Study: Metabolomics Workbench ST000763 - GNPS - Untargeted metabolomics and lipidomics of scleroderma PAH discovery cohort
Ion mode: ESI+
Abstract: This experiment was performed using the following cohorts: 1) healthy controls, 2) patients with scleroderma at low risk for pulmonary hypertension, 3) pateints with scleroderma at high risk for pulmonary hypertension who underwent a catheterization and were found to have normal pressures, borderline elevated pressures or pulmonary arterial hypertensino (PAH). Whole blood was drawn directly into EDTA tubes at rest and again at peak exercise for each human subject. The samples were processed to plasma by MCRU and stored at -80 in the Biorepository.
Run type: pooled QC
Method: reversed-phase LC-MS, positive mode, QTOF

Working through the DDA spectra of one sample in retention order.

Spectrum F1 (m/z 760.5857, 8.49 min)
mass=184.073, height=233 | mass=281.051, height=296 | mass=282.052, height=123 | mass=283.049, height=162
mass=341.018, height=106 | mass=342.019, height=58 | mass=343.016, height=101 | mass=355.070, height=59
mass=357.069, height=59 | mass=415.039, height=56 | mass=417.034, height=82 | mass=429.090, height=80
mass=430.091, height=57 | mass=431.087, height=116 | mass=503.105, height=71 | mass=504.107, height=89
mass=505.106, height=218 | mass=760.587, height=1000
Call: Fragments are those of a phosphatidylcholine. Mass fits PC 34:1, C42H82NO8P, as [M+H]+. Sum composition; the individual chains are not resolved.
Annotated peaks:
760.587 = C42H83NO8P+ (precursor)
184.073 = C5H15NO4P+

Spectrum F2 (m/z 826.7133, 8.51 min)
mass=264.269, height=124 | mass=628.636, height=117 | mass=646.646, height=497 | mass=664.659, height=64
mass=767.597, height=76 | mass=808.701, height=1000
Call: Likely formula C49H95NO8 ([M+H]+, ion C49H96NO8+).
Annotated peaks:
808.701 = C49H94NO7+ (loss of H2O)
664.659 = C43H86NO3+
646.646 = C43H84NO2+
628.636 = C43H82NO+
264.269 = C18H34N+

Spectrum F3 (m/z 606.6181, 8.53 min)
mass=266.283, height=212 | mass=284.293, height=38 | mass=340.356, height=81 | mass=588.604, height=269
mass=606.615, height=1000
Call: Composition C40H80NO2+; not identified further. Class: Sphingolipids.
Structure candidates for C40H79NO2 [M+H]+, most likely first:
N-[(E,2S,3R)-3-hydroxyoctadec-4-en-2-yl]docosanamide, CCCCCCCCCCCCCC=CC(O)C(C)NC(=O)CCCCCCCCCCCCCCCCCCCCC, p=0.43
CCCCCCCCCCCCCC=CC(O)CCNC(=O)CCCCCCCCCCCCCCCCCCCCC (in silico), p=0.03
CCCCCCCCCCCCCC=CCC(CO)NC(=O)CCCCCCCCCCCCCCCCCCCCC (in silico), p=0.03
other, p=0.51
Annotated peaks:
606.615 = C40H80NO2+ (precursor)
588.604 = C40H78NO+ (loss of H2O)
340.356 = C22H46NO+
284.293 = C18H38NO+
266.283 = C18H36N+

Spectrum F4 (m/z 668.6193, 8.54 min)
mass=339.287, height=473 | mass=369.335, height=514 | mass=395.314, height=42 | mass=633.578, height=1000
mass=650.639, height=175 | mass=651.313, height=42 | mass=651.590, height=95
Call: Fragments are those of a diacylglycerol. Mass fits DG 18:1_20:0, C41H78O5, as [M+NH4]+.
Annotated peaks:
651.590 = C41H79O5+ (loss of NH3)
633.578 = C41H77O4+ (loss of H2O + NH3)
369.335 = C23H45O3+
339.287 = C21H39O3+

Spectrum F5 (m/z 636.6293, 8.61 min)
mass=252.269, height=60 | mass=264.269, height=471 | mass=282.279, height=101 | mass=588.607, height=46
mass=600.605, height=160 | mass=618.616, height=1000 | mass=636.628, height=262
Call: ceramide; Cer 18:1;O2/23:0; C41H81NO3; [M+H]+. Double-bond positions are not determined.
Annotated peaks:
636.628 = C41H82NO3+ (precursor)
618.616 = C41H80NO2+ (loss of H2O)
600.605 = C41H78NO+ (loss of 2 H2O)
588.607 = C40H78NO+ (loss of CH4O2)
282.279 = C18H36NO+
264.269 = C18H34N+
252.269 = C17H34N+

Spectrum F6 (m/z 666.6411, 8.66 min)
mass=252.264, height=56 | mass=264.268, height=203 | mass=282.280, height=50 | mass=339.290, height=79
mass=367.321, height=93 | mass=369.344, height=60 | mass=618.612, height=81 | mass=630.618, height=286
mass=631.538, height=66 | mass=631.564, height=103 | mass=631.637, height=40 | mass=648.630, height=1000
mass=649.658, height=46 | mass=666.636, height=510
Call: Lipid Cer 42:1;O3 (C42H83NO4, [M+H]+); chains and positions are not fixed.
Annotated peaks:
666.636 = C42H84NO4+ (precursor)
648.630 = C42H82NO3+ (loss of H2O)
630.618 = C42H80NO2+ (loss of 2 H2O)
367.321 = C23H43O3+
339.290 = C21H39O3+
282.280 = C18H36NO+
264.268 = C18H34N+

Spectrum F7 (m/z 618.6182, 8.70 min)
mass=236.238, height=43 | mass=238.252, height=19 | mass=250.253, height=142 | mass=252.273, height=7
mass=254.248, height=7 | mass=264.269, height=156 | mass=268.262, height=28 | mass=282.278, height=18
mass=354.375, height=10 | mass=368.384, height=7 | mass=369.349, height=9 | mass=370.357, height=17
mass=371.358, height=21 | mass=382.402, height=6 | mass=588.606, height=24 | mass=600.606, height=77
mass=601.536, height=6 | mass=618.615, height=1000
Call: Composition C41H80NO2+; not identified further.
Annotated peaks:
618.615 = C41H80NO2+ (precursor)
600.606 = C41H78NO+ (loss of H2O)
588.606 = C40H78NO+ (loss of CH2O)
354.375 = C23H48NO+
282.278 = C18H36NO+
268.262 = C17H34NO+
264.269 = C18H34N+
254.248 = C16H32NO+
250.253 = C17H32N+
238.252 = C16H32N+
236.238 = C16H30N+

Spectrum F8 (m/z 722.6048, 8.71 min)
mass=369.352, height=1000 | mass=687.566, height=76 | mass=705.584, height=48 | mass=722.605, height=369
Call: Lipid CE 20:4;O2 (C47H76O4, [M+NH4]+); chains and positions are not fixed.
Annotated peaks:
722.605 = C47H80NO4+ (precursor)
705.584 = C47H77O4+ (loss of NH3)
369.352 = C27H45+
